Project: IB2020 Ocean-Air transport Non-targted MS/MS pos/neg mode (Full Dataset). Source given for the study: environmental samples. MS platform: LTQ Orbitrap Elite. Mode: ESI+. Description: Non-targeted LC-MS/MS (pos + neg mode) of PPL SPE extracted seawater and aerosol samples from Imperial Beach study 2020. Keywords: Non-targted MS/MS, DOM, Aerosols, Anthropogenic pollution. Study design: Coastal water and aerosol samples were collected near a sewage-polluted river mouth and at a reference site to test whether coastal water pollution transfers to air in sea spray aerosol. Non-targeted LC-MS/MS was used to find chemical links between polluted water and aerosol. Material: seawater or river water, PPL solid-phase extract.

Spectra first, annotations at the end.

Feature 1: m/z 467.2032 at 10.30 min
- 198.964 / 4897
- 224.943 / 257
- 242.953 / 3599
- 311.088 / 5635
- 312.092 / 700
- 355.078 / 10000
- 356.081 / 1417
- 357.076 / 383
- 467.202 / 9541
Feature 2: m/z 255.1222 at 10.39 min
- 59.049 / 1105 [C3H7O+ loss of C10H12O4]
- 87.043 / 251
- 93.069 / 283
- 105.069 / 341
- 117.054 / 10000 [C5H9O3+ loss of C8H10O2]
- 121.064 / 1844 [C8H9O+ loss of C5H10O4]
- 121.100 / 279
- 133.064 / 1334 [C9H9O+ loss of C4H10O4]
- 135.079 / 759 [C9H11O+ loss of C4H8O4]
- 149.095 / 1189 [C10H13O+ loss of C3H6O4]
- 177.090 / 226
Feature 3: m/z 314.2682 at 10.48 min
- 104.070 / 10000 [C4H10NO2+]
Feature 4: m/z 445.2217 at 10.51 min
- 202.961 / 10000 [C4H4NaO6S+]
- 220.971 / 9717 [C4H6NaO7S+]
- 235.129 / 748 [C12H20NaO3+]
- 333.096 / 404 [C12H22NaO7S+ loss of C8H16]
Feature 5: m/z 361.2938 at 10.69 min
- 57.069 / 536 [C4H9+]
- 59.049 / 620 [C3H7O+]
- 69.069 / 210
- 71.085 / 1178 [C5H11+]
- 85.100 / 1185 [C6H13+]
- 87.043 / 609 [C4H7O2+]
- 89.059 / 326
- 103.038 / 288
- 103.075 / 452 [C5H11O2+]
- 107.070 / 516 [C4H11O3+]
- 117.054 / 10000 [C5H9O3+]
- 119.069 / 404 [C5H11O3+]
- 179.091 / 434 [C7H15O5+ loss of C13H26]
Feature 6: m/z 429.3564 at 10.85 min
- 69.069 / 627 [C5H9+]
- 83.085 / 779 [C6H11+]
- 95.085 / 386
- 97.100 / 1326 [C7H13+]
- 109.100 / 491 [C8H13+]
- 111.043 / 1956 [C6H7O2+]
- 111.116 / 833 [C8H15+]
- 115.074 / 1795 [C6H11O2+]
- 129.054 / 2581 [C6H9O3+]
- 143.069 / 6530 [C7H11O3+]
- 147.064 / 404 [C6H11O4+]
- 161.080 / 10000 [C7H13O4+]
- 221.152 / 1091 [C14H21O2+]
- 359.027 / 740
Feature 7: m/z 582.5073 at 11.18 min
- 81.069 / 493 [C6H9+]
- 83.085 / 391
- 90.054 / 10000 [C3H8NO2+]
- 95.085 / 565 [C7H11+]
- 97.100 / 585 [C7H13+]
- 121.100 / 583 [C9H13+]
- 135.116 / 648 [C10H15+]
- 149.131 / 424 [C11H17+]
- 233.225 / 1237 [C17H29+]
- 251.235 / 655 [C17H31O+]
- 280.262 / 1053 [C18H34NO+]
- 308.257 / 691 [C19H34NO2+]
- 340.282 / 6401 [C20H38NO3+]
- 358.292 / 1017 [C20H40NO4+]

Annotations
1 (467.2032): No annotation.
2 (255.1222): The ion is C13H19O5+.
3 (314.2682): The ion is C18H36NO3+. Class: Carboxylic acids and derivatives.
4 (445.2217): Best structure, with high confidence: Docusate, CCCCC(CC)COC(=O)CC(C(=O)OCC(CC)CCCC)S(=O)(=O)O (C20H38O7S, [M+Na]+).
Chance of each structure for C20H38O7S [M+Na]+: 90% Docusate, CCCCC(CC)COC(=O)CC(C(=O)OCC(CC)CCCC)S(=O)(=O)O; 10% none of these
5 (361.2938): Ion C20H41O5+, likely [M+H]+ of C20H40O5; structure open.
Chance of each structure for C20H40O5 [M+H]+: 30% methyl 2-[2-(2-tridecoxyethoxy)ethoxy]acetate, CCCCCCCCCCCCCOCCOCCOCC(=O)OC; 70% none of these
6 (429.3564): Ion C25H49O5+, likely [M+H]+ of C25H48O5; structure open.
7 (582.5073): The ion is C35H68NO5+.
